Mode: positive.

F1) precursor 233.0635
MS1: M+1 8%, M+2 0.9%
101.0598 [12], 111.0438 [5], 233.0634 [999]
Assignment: Likely formula C7H14O7 ([M+Na]+, ion C7H14NaO7+). Another ion of the same compound would help confirm this. Confidence 0.93. Retention 7.7 min. Energy setting: 30.
Peak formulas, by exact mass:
  233.0634 C7H14NaO7+ precursor
  111.0438 C6H7O2+ (loss of CH7NaO5)
  101.0598 C5H9O2+ (loss of C2H5NaO5)

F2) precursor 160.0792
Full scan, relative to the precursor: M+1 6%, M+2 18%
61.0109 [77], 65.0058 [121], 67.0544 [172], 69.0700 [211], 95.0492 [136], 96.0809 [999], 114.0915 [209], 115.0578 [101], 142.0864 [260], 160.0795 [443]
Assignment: Likely formula C7H13NOS ([M+H]+, ion C7H14NOS+). Confidence 0.87. Retention 7.7 min. Energy setting: 30.
Peak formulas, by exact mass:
  160.0795 C7H14NOS+ precursor
  115.0578 C6H11S+ (loss of CH3NO)
  114.0915 C6H12NO+ (loss of CH2S)
  96.0809 C6H10N+ (loss of CH4OS)
  95.0492 C6H7O+ (loss of CH7NS)
  69.0700 C5H9+ (loss of C2H5NOS)
  67.0544 C5H7+ (loss of C2H7NOS)
  65.0058 CH5OS+ (loss of C6H9N)
  61.0109 C2H5S+ (loss of C5H9NO)
Possible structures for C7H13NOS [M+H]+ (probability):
  0.40 6-methylsulfinylhexanenitrile, C[S+]([O-])CCCCCC#N
  0.09 6-(methylthio)hexanenitrile oxide, CSCCCCCC#[N+][O-]
  0.51 not listed

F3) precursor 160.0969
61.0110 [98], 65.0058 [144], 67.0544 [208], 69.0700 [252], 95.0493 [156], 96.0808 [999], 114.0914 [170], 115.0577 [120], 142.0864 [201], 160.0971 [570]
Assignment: Likely formula C7H13NO3 ([M+H]+, ion C7H14NO3+). Confidence 0.95. Retention 7.7 min. Energy setting: 30.
Peak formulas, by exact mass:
  160.0971 C7H14NO3+ precursor
  142.0864 C7H12NO2+ (loss of H2O)
  114.0914 C6H12NO+ (loss of CH2O2)
  96.0808 C6H10N+ (loss of CH2O2 + H2O)
  95.0493 C6H7O+ (loss of CH7NO2)
  69.0700 C5H9+ (loss of C2H5NO3)
  67.0544 C5H7+ (loss of C2H7NO3)

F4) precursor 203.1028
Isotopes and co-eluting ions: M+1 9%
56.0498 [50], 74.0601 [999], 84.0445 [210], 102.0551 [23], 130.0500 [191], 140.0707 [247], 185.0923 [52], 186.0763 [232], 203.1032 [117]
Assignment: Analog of Glutamylglycine (NC(CCC(=O)NCC(=O)O)C(=O)O); mass difference -1.9793, +CH2 -O. 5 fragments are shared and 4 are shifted. Formula C8H14N2O4, [M+H]+. The formula is firmer than the structure. Retention 7.7 min. Energy setting: 30.
Peak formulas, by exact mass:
  203.1032 C8H15N2O4+ precursor
  186.0763 C8H12NO4+ (loss of NH3)
  140.0707 C7H10NO2+ (loss of CH5NO2)
  130.0500 C5H8NO3+ (loss of C3H7NO)
  102.0551 C4H8NO2+ (loss of C4H7NO2)
  84.0445 C4H6NO+ (loss of C4H9NO3)
  74.0601 C3H8NO+ (loss of C5H7NO3)
  56.0498 C3H6N+ (loss of C5H9NO4)

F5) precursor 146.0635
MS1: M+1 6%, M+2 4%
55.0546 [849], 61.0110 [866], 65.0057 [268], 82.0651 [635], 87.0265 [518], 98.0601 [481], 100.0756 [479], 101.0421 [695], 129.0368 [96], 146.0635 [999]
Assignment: The ion is C6H12NOS+. Confidence 1.00. Retention 7.8 min. Energy setting: 30.
Peak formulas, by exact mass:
  146.0635 C6H12NOS+ precursor
  129.0368 C6H9OS+ (loss of NH3)
  101.0421 C5H9S+ (loss of CH3NO)
  100.0756 C5H10NO+ (loss of CH2S)
  98.0601 C5H8NO+ (loss of CH4S)
  87.0265 C4H7S+ (loss of C2H5NO)
  82.0651 C5H8N+ (loss of CH4OS)
  65.0057 CH5OS+ (loss of C5H7N)
  61.0110 C2H5S+ (loss of C4H7NO)
  55.0546 C4H7+ (loss of C2H5NOS)

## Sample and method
Organism or sample type: Arabidopsis thaliana
Instrument: Thermo Q Exactive HF hybrid Orbitrap
Method: HILIC amide, positive mode
Material: plant tissue
Dataset: Arabidopsis Nit1 knockout metabolomics
